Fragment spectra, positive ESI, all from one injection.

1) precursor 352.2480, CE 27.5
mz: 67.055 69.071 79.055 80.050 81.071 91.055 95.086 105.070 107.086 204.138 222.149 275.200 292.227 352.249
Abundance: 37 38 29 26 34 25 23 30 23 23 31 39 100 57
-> The ion is C20H34NO4+. (p = 0.99).
Peaks: 67.055 C5H7+; 69.071 C5H9+; 79.055 C6H7+; 80.050 C5H6N+; 81.071 C6H9+; 91.055 C7H7+; 95.086 C7H11+; 105.070 C8H9+; 107.086 C8H11+; 204.138 C13H18NO+; 222.149 C13H20NO2+; 292.227 C18H30NO2+ loss of C2H4O2; 352.249 C20H34NO4+ precursor

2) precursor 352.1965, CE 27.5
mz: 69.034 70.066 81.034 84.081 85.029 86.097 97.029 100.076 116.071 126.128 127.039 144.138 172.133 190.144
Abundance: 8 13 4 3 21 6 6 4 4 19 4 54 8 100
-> The ion is C15H30NO8+. (p = 1.00).
Peaks: 69.034 C4H5O+; 70.066 C4H8N+; 85.029 C4H5O2+; 86.097 C5H12N+; 97.029 C5H5O2+; 126.128 C8H16N+; 127.039 C6H7O3+; 144.138 C8H18NO+; 172.133 C9H18NO2+; 190.144 C9H20NO3+

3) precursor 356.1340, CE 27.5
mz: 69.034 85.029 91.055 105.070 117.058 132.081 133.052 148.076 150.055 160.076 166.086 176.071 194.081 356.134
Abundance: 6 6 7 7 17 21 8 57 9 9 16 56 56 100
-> The ion is C16H22NO8+. (p = 0.99).
Peaks: 69.034 C4H5O+; 85.029 C4H5O2+; 91.055 C7H7+; 105.070 C8H9+; 117.058 C8H7N+•; 132.081 C9H10N+; 133.052 C8H7NO+•; 148.076 C9H10NO+; 150.055 C8H8NO2+; 160.076 C10H10NO+; 166.086 C9H12NO2+; 176.071 C10H10NO2+; 194.081 C10H12NO3+; 356.134 C16H22NO8+ precursor

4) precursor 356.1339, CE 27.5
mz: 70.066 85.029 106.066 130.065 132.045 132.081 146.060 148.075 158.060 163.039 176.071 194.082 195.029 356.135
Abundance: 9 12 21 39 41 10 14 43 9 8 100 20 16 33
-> Likely formula C16H21NO8 ([M+H]+, ion C16H22NO8+). (p = 0.95).
Peaks: 70.066 C4H8N+; 85.029 C4H5O2+; 106.066 C7H8N+; 130.065 C9H8N+; 132.045 C8H6NO+; 132.081 C9H10N+; 146.060 C9H8NO+; 148.075 C9H10NO+; 158.060 C10H8NO+; 163.039 C9H7O3+; 176.071 C10H10NO2+; 194.082 C10H12NO3+; 195.029 C9H7O5+; 356.135 C16H22NO8+ precursor

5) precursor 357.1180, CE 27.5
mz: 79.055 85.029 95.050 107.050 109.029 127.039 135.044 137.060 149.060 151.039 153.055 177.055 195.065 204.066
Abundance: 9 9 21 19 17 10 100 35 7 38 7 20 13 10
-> Likely formula C16H20O9 ([M+H]+, ion C16H21O9+). (p = 0.77).
Peaks: 79.055 C6H7+; 85.029 C4H5O2+; 95.050 C6H7O+; 107.050 C7H7O+; 109.029 C6H5O2+; 127.039 C6H7O3+; 135.044 C8H7O2+; 137.060 C8H9O2+; 149.060 C9H9O2+; 151.039 C8H7O3+; 153.055 C8H9O3+; 177.055 C10H9O3+; 195.065 C10H11O4+

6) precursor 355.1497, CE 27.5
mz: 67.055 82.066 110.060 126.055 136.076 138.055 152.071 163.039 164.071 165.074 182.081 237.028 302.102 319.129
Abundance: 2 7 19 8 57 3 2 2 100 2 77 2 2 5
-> Formula only (level 4): C16H22N2O7, [M+H]+.
Peaks: 82.066 C5H8N+; 110.060 C6H8NO+; 126.055 C6H8NO2+; 136.076 C8H10NO+; 164.071 C9H10NO2+; 182.081 C9H12NO3+; 319.129 C16H19N2O5+ loss of 2 H2O

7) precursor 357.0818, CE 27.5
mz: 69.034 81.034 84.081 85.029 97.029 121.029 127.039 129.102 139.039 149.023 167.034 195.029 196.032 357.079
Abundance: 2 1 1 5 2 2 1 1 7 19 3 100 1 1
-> The ion is C15H17O10+. Class: Coumarins and derivatives. (p = 0.99).
Peaks: 85.029 C4H5O2+; 139.039 C7H7O3+; 149.023 C8H5O3+; 195.029 C9H7O5+; 357.079 C15H17O10+ precursor

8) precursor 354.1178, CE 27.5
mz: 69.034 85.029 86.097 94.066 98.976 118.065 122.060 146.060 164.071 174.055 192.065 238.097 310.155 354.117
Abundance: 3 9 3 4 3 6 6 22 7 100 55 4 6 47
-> The ion is C16H20NO8+. (p = 1.00).
Peaks: 85.029 C4H5O2+; 118.065 C8H8N+; 122.060 C7H8NO+; 146.060 C9H8NO+; 164.071 C9H10NO2+; 174.055 C10H8NO2+; 192.065 C10H10NO3+; 354.117 C16H20NO8+ precursor

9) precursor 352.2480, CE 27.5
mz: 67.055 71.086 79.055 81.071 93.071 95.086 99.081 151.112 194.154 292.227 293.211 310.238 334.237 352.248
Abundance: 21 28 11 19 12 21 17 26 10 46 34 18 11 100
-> The ion is C20H34NO4+. (p = 0.99).
Peaks: 67.055 C5H7+; 71.086 C5H11+; 79.055 C6H7+; 81.071 C6H9+; 93.071 C7H9+; 95.086 C7H11+; 99.081 C6H11O+; 151.112 C10H15O+; 194.154 C12H20NO+; 292.227 C18H30NO2+ loss of C2H4O2; 310.238 C18H32NO3+ loss of C2H2O; 352.248 C20H34NO4+ precursor

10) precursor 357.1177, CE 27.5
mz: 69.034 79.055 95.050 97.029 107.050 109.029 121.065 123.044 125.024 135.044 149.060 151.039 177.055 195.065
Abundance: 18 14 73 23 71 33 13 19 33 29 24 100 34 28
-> Level 3: related to the [M+H]+ ion of 8-Epi-kingsidic acid, CC1OC(=O)CC2C(C(=O)O)=COC(OC3OC(CO)C(O)C(O)C3O)C12, with -H2O2 (-34.0055 Da). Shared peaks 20, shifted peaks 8. Formula C16H20O9, [M+H]+. The formula is firmer than the structure.
Peaks: 69.034 C4H5O+; 79.055 C6H7+; 95.050 C6H7O+; 97.029 C5H5O2+; 107.050 C7H7O+; 123.044 C7H7O2+; 125.024 C6H5O3+; 135.044 C8H7O2+; 149.060 C9H9O2+; 151.039 C8H7O3+; 177.055 C10H9O3+; 195.065 C10H11O4+

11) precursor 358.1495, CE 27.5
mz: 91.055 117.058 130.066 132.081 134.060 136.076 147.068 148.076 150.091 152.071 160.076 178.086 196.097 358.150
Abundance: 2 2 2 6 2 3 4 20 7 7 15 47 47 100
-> The ion is C16H24NO8+. (p = 0.96).
Peaks: 132.081 C9H10N+; 134.060 C8H8NO+; 136.076 C8H10NO+; 148.076 C9H10NO+; 150.091 C9H12NO+; 152.071 C8H10NO2+; 160.076 C10H10NO+; 178.086 C10H12NO2+; 196.097 C10H14NO3+; 358.150 C16H24NO8+ precursor

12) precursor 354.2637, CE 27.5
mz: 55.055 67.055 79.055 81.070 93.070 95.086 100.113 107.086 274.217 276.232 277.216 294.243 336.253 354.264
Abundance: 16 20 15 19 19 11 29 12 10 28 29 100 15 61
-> The ion is C20H36NO4+. (p = 0.99).
Peaks: 55.055 C4H7+; 67.055 C5H7+; 79.055 C6H7+; 81.070 C6H9+; 93.070 C7H9+; 95.086 C7H11+; 100.113 C6H14N+; 107.086 C8H11+; 274.217 C18H28NO+ loss of C2H8O3; 276.232 C18H30NO+ loss of C2H6O3; 294.243 C18H32NO2+ loss of C2H4O2; 336.253 C20H34NO3+ loss of H2O; 354.264 C20H36NO4+ precursor

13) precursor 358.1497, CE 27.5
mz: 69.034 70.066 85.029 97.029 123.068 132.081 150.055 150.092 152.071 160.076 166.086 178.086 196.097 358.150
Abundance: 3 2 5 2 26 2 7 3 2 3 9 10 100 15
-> Likely formula C16H23NO8 ([M+H]+, ion C16H24NO8+). (p = 0.88).
Peaks: 85.029 C4H5O2+; 123.068 C7H9NO+•; 150.055 C8H8NO2+; 166.086 C9H12NO2+; 178.086 C10H12NO2+; 196.097 C10H14NO3+; 358.150 C16H24NO8+ precursor

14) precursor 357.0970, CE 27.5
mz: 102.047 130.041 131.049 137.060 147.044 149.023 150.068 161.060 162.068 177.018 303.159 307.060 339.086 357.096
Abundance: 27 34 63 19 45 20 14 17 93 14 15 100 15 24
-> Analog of Cleomiscosin A (COc1cc(C2Oc3c(OC)cc4ccc(=O)oc4c3OC2CO)ccc1O); mass difference -30.0106, -CH2O. 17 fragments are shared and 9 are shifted. Ion C19H17O7+, neutral C19H16O7. Treat the relationship as a lead only.
Peaks: 102.047 C8H6+•; 130.041 C9H6O+•; 131.049 C9H7O+; 137.060 C8H9O2+; 147.044 C9H7O2+; 149.023 C8H5O3+; 150.068 C9H10O2+•; 161.060 C10H9O2+; 162.068 C10H10O2+•; 177.018 C9H5O4+; 307.060 C18H11O5+ loss of CH6O2; 357.096 C19H17O7+ precursor

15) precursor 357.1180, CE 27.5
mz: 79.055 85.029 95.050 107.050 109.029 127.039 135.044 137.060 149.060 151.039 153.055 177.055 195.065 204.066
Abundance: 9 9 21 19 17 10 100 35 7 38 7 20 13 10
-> Likely formula C16H20O9 ([M+H]+, ion C16H21O9+). (p = 0.77).
Peaks: 79.055 C6H7+; 85.029 C4H5O2+; 95.050 C6H7O+; 107.050 C7H7O+; 109.029 C6H5O2+; 127.039 C6H7O3+; 135.044 C8H7O2+; 137.060 C8H9O2+; 149.060 C9H9O2+; 151.039 C8H7O3+; 153.055 C8H9O3+; 177.055 C10H9O3+; 195.065 C10H11O4+

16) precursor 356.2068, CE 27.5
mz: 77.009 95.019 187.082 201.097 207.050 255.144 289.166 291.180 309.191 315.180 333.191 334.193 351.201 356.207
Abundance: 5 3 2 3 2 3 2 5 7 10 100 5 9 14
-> Unknown.

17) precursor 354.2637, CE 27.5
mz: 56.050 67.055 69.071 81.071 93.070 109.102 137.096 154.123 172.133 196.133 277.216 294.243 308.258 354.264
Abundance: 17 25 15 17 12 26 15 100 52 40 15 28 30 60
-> The ion is C20H36NO4+. (p = 0.98).
Peaks: 56.050 C3H6N+; 67.055 C5H7+; 69.071 C5H9+; 81.071 C6H9+; 93.070 C7H9+; 109.102 C8H13+; 137.096 C9H13O+; 154.123 C9H16NO+; 172.133 C9H18NO2+; 196.133 C11H18NO2+; 277.216 C18H29O2+ loss of C2H7NO2; 294.243 C18H32NO2+ loss of C2H4O2; 308.258 C19H34NO2+ loss of CH2O2; 354.264 C20H36NO4+ precursor

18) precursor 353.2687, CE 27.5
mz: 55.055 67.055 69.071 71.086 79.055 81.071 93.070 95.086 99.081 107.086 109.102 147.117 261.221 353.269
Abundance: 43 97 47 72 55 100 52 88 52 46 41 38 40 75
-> The ion is C21H37O4+. (p = 1.00).
Peaks: 55.055 C4H7+; 67.055 C5H7+; 69.071 C5H9+; 71.086 C5H11+; 79.055 C6H7+; 81.071 C6H9+; 93.070 C7H9+; 95.086 C7H11+; 99.081 C6H11O+; 107.086 C8H11+; 109.102 C8H13+; 147.117 C11H15+; 261.221 C18H29O+ loss of C3H8O3; 353.269 C21H37O4+ precursor

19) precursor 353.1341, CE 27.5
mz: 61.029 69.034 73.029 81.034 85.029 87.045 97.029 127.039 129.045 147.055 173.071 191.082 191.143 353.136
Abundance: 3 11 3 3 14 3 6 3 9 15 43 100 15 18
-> Likely formula C16H20N2O7 ([M+H]+, ion C16H21N2O7+). (p = 0.98).
Chance of each structure for C16H20N2O7 [M+H]+: 21% O=c1c2ccccc2ncn1CCOC1OC(CO)C(O)C(O)C1O (in silico); 79% something else
Peaks: 69.034 C4H5O+; 85.029 C4H5O2+; 97.029 C5H5O2+; 129.045 C8H5N2+; 147.055 C8H7N2O+; 173.071 C10H9N2O+; 191.082 C10H11N2O2+; 191.143 C13H19O+; 353.136 C16H21N2O7+ precursor

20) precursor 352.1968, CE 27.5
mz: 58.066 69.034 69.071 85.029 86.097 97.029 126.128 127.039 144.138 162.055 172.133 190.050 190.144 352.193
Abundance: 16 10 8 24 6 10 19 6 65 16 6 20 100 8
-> Likely formula C15H29NO8 ([M+H]+, ion C15H30NO8+). (p = 0.97).
Peaks: 58.066 C3H8N+; 69.034 C4H5O+; 69.071 C5H9+; 85.029 C4H5O2+; 86.097 C5H12N+; 97.029 C5H5O2+; 126.128 C8H16N+; 127.039 C6H7O3+; 144.138 C8H18NO+; 162.055 C9H8NO2+; 172.133 C9H18NO2+; 190.050 C10H8NO3+; 190.144 C9H20NO3+

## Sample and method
Source given for the study: Hydrangea macrophylla
Instrument: Q Exactive
Title: Reference metabolome of Hydrangea macrophylla, several tissues, redundant spectra removed
